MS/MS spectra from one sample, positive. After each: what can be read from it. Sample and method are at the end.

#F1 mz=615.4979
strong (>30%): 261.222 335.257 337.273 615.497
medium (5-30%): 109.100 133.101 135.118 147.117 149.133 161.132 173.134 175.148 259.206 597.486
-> Tentative composition C39H67O5+. RT = 9.0 min.
Peaks: 615.497 C39H67O5+ (precursor); 597.486 C39H65O4+; 337.273 C21H37O3+; 335.257 C21H35O3+; 261.222 C18H29O+; 259.206 C18H27O+; 175.148 C13H19+; 161.132 C12H17+; 149.133 C11H17+; 147.117 C11H15+; 135.118 C10H15+; 133.101 C10H13+; 109.100 C8H13+

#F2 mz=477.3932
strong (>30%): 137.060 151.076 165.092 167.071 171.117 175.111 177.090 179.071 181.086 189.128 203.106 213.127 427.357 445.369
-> Ion C30H53O4+, likely [M+H]+ of C30H52O4; structure open. (p = 0.90). RT = 9.3 min.
Peaks: 445.369 C29H49O3+; 427.357 C29H47O2+; 213.127 C15H17O+; 203.106 C13H15O2+; 189.128 C13H17O+; 181.086 C10H13O3+; 179.071 C10H11O3+; 177.090 C11H13O2+; 175.111 C12H15O+; 171.117 C13H15+; 167.071 C9H11O3+; 151.076 C9H11O2+; 137.060 C8H9O2+

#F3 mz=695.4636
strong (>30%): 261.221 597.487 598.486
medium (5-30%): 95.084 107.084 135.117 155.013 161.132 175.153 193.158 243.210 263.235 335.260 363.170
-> Ion C39H68O8P+, likely [M+H]+ of C39H67O8P; structure open. Likely class: Glycerophospholipids. (p = 0.93). RT = 9.4 min.
Peaks: 597.487 C39H65O4+; 363.170 C20H28O4P+; 335.260 C21H35O3+; 261.221 C18H29O+; 243.210 C18H27+; 193.158 C13H21O+; 161.132 C12H17+; 135.117 C10H15+

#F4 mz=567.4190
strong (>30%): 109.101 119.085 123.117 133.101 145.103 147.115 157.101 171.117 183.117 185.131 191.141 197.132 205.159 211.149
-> Ion C40H55O2+, likely [M+H]+ of C40H54O2; structure open. Likely class: Prenol lipids. (p = 0.97). RT = 9.6 min.
Peaks: 211.149 C16H19+; 205.159 C14H21O+; 197.132 C15H17+; 183.117 C14H15+; 171.117 C13H15+; 157.101 C12H13+; 133.101 C10H13+; 123.117 C9H15+; 119.085 C9H11+; 109.101 C8H13+

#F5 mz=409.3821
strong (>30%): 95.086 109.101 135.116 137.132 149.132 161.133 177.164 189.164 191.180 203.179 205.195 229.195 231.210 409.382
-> The ion is C30H49+. (p = 1.00). RT = 9.7 min.
Peaks: 409.382 C30H49+ (precursor); 231.210 C17H27+; 229.195 C17H25+; 205.195 C15H25+; 203.179 C15H23+; 191.180 C14H23+; 189.164 C14H21+; 177.164 C13H21+; 161.133 C12H17+; 149.132 C11H17+; 137.132 C10H17+; 135.116 C10H15+; 109.101 C8H13+; 95.086 C7H11+

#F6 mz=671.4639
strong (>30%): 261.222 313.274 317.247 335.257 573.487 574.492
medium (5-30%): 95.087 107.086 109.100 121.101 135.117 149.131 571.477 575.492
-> Ion C37H68O8P+, likely [M+H]+ of C37H67O8P; structure open. Likely class: Glycerophospholipids. (p = 0.94). RT = 9.8 min.
Peaks: 574.492 C37H66O4+•; 573.487 C37H65O4+; 335.257 C21H35O3+; 317.247 C21H33O2+; 313.274 C19H37O3+; 261.222 C18H29O+; 135.117 C10H15+; 121.101 C9H13+; 109.100 C8H13+; 107.086 C8H11+

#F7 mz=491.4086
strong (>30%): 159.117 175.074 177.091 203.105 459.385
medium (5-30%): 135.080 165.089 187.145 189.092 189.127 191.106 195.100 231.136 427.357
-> The ion is C31H55O4+. (p = 0.93). RT = 9.9 min.
Peaks: 459.385 C30H51O3+; 427.357 C29H47O2+; 191.106 C12H15O2+; 189.127 C13H17O+; 177.091 C11H13O2+; 175.074 C11H11O2+; 159.117 C12H15+; 135.080 C9H11O+

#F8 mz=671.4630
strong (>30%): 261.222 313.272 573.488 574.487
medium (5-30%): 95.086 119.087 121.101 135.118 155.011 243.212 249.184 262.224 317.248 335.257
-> Ion C37H68O8P+, likely [M+H]+ of C37H67O8P; structure open. Likely class: Glycerophospholipids. (p = 0.95). RT = 10.2 min.
Peaks: 573.488 C37H65O4+; 335.257 C21H35O3+; 317.248 C21H33O2+; 313.272 C19H37O3+; 261.222 C18H29O+; 249.184 C16H25O2+; 155.011 C3H8O5P+; 121.101 C9H13+; 95.086 C7H11+

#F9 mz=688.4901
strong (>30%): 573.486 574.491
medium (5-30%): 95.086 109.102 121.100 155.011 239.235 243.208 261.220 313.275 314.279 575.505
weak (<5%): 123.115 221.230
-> The ion is C37H71NO8P+. Likely class: Glycerophospholipids. (p = 0.99). RT = 10.2 min.
Peaks: 313.275 C19H37O3+; 261.220 C18H29O+; 155.011 C3H8O5P+; 95.086 C7H11+

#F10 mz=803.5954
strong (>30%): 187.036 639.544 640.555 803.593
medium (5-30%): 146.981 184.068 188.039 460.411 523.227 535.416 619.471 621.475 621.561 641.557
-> No annotation. RT = 11.0 min

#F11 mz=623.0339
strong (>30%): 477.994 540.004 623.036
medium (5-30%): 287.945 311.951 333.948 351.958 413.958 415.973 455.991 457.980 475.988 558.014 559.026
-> Unknown. RT = 11.6 min

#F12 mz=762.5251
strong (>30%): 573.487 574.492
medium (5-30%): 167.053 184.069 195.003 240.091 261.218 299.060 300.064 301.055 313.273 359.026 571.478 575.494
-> PG 34:3, C40H73O10P, [M+NH4]+; phosphatidylglycerol (or its isomer BMP) by its class-specific fragments. RT = 12.4 min.
Peaks: 573.487 C37H65O4+; 313.273 C19H37O3+

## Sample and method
Source: Acer (maple)
Acquired on: maXis
Sample metadata: extract: dichloromethane-methanol (2:1); method: C18 reversed phase LC, maXis Q-TOF, ESI positive; material: maple leaves
Study: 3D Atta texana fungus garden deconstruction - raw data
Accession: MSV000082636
